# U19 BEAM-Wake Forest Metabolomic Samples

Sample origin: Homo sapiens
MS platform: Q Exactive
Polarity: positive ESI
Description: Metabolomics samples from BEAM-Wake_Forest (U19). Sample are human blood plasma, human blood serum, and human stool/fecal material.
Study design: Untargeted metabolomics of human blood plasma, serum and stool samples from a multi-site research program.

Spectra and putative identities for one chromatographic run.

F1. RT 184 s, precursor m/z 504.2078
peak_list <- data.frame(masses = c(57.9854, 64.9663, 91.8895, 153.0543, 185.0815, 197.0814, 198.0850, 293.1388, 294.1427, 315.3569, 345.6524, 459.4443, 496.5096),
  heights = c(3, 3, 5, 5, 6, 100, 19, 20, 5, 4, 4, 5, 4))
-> No annotation.

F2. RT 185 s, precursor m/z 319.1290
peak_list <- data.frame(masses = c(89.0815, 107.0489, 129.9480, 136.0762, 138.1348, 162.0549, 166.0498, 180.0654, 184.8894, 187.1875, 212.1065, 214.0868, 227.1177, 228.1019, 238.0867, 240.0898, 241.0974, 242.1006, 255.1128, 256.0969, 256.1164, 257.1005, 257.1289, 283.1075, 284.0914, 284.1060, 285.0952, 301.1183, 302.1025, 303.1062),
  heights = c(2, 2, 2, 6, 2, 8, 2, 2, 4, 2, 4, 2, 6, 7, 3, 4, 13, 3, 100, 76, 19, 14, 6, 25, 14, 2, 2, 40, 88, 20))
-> Ion C16H19N2O5+, likely [M+H]+ of C16H18N2O5; structure open.
Chance of each structure for C16H18N2O5 [M+H]+: C=CC1=C(C)C(=O)NC1=CC1(O)NC(=O)C(CCC(=O)O)=C1C: 0.16; C=CC1=C(C)C(=O)NC1(O)C=C1NC(=O)C(CCC(=O)O)=C1C: 0.15; C=CC1=C(C)C(O)(C=C2NC(=O)C(CCC(=O)O)=C2C)NC1=O: 0.12; C=CC1=C(C)C(=CC2(O)NC(=O)C(CCC(=O)O)=C2C)NC1=O: 0.12; other: 0.45
Peak formulas, by exact mass: 302.1025 C16H16NO5+; 301.1183 C16H17N2O4+; 284.0914 C16H14NO4+; 283.1075 C16H15N2O3+; 257.1289 C15H17N2O2+; 256.0969 C15H14NO3+; 255.1128 C15H15N2O2+; 241.0974 C14H13N2O2+; 228.1019 C14H14NO2+; 227.1177 C14H15N2O+; 162.0549 C9H8NO2+; 136.0762 C8H10NO+

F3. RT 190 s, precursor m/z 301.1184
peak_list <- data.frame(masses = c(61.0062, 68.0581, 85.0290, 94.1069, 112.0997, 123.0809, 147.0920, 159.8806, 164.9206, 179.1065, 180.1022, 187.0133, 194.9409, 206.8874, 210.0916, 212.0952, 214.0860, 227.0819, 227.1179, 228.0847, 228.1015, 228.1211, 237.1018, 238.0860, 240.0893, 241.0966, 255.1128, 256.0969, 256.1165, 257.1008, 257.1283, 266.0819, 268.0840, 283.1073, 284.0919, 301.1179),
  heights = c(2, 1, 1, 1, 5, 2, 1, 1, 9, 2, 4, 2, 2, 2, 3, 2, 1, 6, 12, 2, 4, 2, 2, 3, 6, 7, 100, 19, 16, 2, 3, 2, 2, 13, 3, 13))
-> Composition C16H17N2O4+; not identified further.
Peak formulas, by exact mass: 301.1179 precursor; 283.1073 C16H15N2O3+; 256.0969 C15H14NO3+; 255.1128 C15H15N2O2+; 241.0966 C14H13N2O2+; 228.1015 C14H14NO2+; 227.1179 C14H15N2O+; 227.0819 C13H11N2O2+; 180.1022 C10H14NO2+

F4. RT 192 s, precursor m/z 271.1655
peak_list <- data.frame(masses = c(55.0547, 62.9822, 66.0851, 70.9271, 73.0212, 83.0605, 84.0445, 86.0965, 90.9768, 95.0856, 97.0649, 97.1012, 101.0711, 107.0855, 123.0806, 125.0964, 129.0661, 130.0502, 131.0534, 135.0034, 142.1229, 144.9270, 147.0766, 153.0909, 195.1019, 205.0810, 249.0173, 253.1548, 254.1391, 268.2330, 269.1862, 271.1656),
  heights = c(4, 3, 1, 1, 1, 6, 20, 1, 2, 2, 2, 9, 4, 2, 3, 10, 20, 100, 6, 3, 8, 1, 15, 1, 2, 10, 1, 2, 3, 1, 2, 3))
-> Ion C13H23N2O4+, likely [M+H]+ of C13H22N2O4; structure open.
Peak formulas, by exact mass: 271.1656 precursor; 147.0766 C5H11N2O3+; 142.1229 C8H16NO+; 130.0502 C5H8NO3+; 129.0661 C5H9N2O2+; 125.0964 C8H13O+; 97.1012 C7H13+; 84.0445 C4H6NO+; 83.0605 C4H7N2+

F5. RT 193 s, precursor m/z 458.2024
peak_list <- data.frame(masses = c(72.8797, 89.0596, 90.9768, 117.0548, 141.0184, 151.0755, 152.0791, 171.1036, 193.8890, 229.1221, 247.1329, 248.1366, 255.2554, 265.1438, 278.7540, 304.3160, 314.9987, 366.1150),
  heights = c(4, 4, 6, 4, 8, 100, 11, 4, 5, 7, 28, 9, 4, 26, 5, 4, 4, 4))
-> Ion C21H32NO10+, likely [M+NH4]+ of C21H28O10; structure open. Likely class: Organooxygen compounds.
Chance of each structure for C21H28O10 [M+NH4]+: gamma-CEHC glucuronide, Cc1c(OC2OC(C(=O)O)C(O)C(O)C2O)cc2c(c1C)OC(C)(CCC(=O)O)CC2: 0.45; other: 0.55
Peak formulas, by exact mass: 265.1438 C15H21O4+; 247.1329 C15H19O3+; 229.1221 C15H17O2+; 151.0755 C9H11O2+; 141.0184 C6H5O4+; 89.0596 C4H9O2+

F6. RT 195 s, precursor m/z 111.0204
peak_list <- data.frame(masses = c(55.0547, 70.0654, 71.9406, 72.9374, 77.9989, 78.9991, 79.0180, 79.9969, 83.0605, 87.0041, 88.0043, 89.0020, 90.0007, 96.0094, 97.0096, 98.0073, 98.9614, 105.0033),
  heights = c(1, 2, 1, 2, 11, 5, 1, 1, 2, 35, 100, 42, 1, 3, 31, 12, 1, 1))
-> Unassigned.

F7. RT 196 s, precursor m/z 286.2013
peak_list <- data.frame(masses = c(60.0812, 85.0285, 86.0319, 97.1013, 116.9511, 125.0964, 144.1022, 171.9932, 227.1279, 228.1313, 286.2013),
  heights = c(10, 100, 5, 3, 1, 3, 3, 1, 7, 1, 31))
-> Composition C15H28NO4+; not identified further. Likely class: Fatty Acyls.
Peak formulas, by exact mass: 286.2013 precursor; 227.1279 C12H19O4+; 85.0285 C4H5O2+; 60.0812 C3H10N+

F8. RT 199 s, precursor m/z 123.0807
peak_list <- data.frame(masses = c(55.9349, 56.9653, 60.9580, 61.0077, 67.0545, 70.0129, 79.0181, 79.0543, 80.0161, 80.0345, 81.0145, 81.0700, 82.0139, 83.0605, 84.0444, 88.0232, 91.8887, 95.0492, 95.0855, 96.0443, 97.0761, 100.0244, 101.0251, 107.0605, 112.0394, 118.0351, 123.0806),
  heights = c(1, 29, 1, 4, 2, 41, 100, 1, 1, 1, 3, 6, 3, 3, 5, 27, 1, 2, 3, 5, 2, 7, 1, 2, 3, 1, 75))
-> Ion C8H11O+, likely [M+H]+ of C8H10O; structure open.
Peak formulas, by exact mass: 123.0806 precursor; 81.0700 C6H9+; 79.0181 C5H3O+

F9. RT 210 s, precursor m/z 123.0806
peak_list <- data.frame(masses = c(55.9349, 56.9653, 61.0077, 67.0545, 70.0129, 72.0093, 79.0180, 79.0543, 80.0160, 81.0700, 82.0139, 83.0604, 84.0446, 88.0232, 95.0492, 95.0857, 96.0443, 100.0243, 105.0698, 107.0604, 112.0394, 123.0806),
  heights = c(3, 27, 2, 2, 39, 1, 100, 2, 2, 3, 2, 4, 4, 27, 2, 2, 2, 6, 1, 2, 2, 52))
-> Ion C8H11O+, likely [M+H]+ of C8H10O; structure open.
Peak formulas, by exact mass: 123.0806 precursor; 79.0180 C5H3O+

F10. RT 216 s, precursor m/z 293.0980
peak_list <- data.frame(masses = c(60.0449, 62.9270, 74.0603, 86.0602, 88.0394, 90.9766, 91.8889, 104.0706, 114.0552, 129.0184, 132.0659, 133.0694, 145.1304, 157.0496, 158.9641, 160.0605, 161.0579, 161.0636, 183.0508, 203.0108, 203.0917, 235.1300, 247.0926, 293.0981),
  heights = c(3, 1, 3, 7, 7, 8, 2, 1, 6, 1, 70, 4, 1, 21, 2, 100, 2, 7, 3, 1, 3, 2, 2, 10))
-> [M+H]+, C10H16N2O8, O=C(O)CN(CCN(CC(=O)O)CC(=O)O)CC(=O)O, EDTA [level 2].
Peak formulas, by exact mass: 293.0981 precursor; 247.0926 C9H15N2O6+; 160.0605 C6H10NO4+ (*CCN(CC(=O)O)CC(=O)O); 132.0659 C5H10NO3+; 114.0552 C5H8NO2+; 104.0706 C4H10NO2+; 88.0394 C3H6NO2+; 86.0602 C4H8NO+; 74.0603 C3H8NO+; 60.0449 C2H6NO+

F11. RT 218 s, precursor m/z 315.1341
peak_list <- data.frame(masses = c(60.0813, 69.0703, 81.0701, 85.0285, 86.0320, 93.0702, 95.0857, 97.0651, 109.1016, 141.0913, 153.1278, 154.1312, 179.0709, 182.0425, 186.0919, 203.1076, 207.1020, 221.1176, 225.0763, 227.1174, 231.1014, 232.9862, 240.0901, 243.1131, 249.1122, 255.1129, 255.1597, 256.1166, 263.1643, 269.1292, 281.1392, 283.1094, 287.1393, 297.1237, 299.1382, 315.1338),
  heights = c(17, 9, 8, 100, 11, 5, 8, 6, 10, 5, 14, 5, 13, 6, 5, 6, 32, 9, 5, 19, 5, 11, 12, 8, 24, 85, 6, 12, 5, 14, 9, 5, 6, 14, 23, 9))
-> Ion C17H19N2O4+, likely [M+H]+ of C17H18N2O4; structure open.
Chance of each structure for C17H18N2O4 [M+H]+: DMCM, CCc1c(C(=O)OC)ncc2[nH]c3cc(OC)c(OC)cc3c12: 0.09; CC(=O)OC1CCn2c3c(c(C)c21)C(=O)C(N1CC1)=C(C)C3=O: 0.04; other: 0.87
Peak formulas, by exact mass: 315.1338 precursor; 297.1237 C17H17N2O3+; 287.1393 C16H19N2O3+; 269.1292 C16H17N2O2+; 255.1129 C15H15N2O2+; 249.1122 C14H17O4+; 243.1131 C14H15N2O2+; 240.0901 C14H12N2O2+•; 231.1014 C14H15O3+; 227.1174 C14H15N2O+; 221.1176 C13H17O3+; 207.1020 C12H15O3+; 203.1076 C13H15O2+; 186.0919 C12H12NO+; 179.0709 C10H11O3+; 141.0913 C8H13O2+; 109.1016 C8H13+; 97.0651 C6H9O+; 95.0857 C7H11+; 93.0702 C7H9+; 85.0285 C4H5O2+; 81.0701 C6H9+; 69.0703 C5H9+; 60.0813 C3H10N+

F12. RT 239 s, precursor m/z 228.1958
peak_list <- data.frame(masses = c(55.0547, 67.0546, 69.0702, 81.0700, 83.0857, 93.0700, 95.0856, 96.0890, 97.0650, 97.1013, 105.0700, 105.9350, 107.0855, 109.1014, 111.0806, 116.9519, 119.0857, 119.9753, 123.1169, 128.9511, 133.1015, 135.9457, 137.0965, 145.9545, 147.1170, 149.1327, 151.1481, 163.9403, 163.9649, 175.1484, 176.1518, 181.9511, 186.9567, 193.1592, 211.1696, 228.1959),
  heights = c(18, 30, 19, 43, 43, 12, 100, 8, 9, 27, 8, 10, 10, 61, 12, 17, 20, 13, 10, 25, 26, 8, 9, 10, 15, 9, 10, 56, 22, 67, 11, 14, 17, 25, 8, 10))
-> Composition C13H26NO2+; not identified further.
Peak formulas, by exact mass: 228.1959 precursor; 211.1696 C13H23O2+; 193.1592 C13H21O+; 175.1484 C13H19+; 151.1481 C11H19+; 149.1327 C11H17+; 147.1170 C11H15+; 133.1015 C10H13+; 123.1169 C9H15+; 119.0857 C9H11+; 111.0806 C7H11O+; 109.1014 C8H13+; 107.0855 C8H11+; 105.0700 C8H9+; 97.1013 C7H13+; 97.0650 C6H9O+; 95.0856 C7H11+; 93.0700 C7H9+; 83.0857 C6H11+; 81.0700 C6H9+; 69.0702 C5H9+; 67.0546 C5H7+; 55.0547 C4H7+

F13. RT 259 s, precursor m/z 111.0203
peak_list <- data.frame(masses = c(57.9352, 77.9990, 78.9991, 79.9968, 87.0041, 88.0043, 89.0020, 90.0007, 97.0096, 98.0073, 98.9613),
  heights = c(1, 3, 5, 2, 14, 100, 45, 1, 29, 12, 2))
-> No annotation.

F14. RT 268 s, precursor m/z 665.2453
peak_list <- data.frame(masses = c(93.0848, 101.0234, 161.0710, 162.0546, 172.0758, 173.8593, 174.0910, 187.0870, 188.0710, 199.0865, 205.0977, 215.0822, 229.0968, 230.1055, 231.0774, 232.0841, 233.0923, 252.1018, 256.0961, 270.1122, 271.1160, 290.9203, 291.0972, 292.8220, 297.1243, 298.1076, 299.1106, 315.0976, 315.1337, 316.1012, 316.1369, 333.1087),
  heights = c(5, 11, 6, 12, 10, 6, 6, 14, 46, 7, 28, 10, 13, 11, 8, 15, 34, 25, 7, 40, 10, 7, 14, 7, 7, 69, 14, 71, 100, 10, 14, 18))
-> Unknown.

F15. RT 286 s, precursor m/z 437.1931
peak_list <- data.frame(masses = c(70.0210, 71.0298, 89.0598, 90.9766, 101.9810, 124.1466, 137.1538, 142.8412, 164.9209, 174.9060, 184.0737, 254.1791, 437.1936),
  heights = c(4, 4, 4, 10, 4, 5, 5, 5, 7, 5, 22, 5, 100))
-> Unknown.

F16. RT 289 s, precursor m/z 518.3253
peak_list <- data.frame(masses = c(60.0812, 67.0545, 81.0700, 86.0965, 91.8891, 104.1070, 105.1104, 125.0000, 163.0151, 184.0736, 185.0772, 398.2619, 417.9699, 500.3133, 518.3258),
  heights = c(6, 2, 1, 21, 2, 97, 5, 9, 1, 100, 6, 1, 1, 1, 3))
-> lysophosphatidylcholine; LPC 18:3; C26H48NO7P; [M+H]+. Double-bond position and branching are not determined.
Peak formulas, by exact mass: 518.3258 precursor; 184.0736 C5H15NO4P+; 125.0000 C2H6O4P+; 104.1070 C5H14NO+; 86.0965 C5H12N+; 60.0812 C3H10N+

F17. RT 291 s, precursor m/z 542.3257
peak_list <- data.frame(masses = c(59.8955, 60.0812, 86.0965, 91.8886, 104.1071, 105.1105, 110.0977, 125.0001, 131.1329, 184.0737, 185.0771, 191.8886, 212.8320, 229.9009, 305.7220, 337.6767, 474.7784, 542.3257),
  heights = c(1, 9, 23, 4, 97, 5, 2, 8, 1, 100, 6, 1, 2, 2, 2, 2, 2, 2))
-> LPC 20:5, C28H48NO7P, [M+H]+; lysophosphatidylcholine by its class-specific fragments. Double-bond position and branching are not determined.
Peak formulas, by exact mass: 542.3257 precursor; 184.0737 C5H15NO4P+; 125.0001 C2H6O4P+; 104.1071 C5H14NO+; 86.0965 C5H12N+; 60.0812 C3H10N+

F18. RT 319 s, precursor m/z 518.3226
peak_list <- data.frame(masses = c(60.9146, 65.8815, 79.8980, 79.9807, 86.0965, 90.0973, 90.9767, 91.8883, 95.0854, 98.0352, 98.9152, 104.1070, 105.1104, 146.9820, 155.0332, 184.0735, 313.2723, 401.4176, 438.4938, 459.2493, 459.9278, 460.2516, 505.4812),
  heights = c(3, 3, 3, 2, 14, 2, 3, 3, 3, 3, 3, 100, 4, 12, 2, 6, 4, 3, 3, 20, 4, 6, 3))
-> C24H50NO7P, seen as [M+Na]+: LPC 16:0.
Peak formulas, by exact mass: 459.2493 C21H41NaO7P+; 146.9820 C2H5NaO4P+; 104.1070 C5H14NO+; 95.0854 C7H11+; 86.0965 C5H12N+
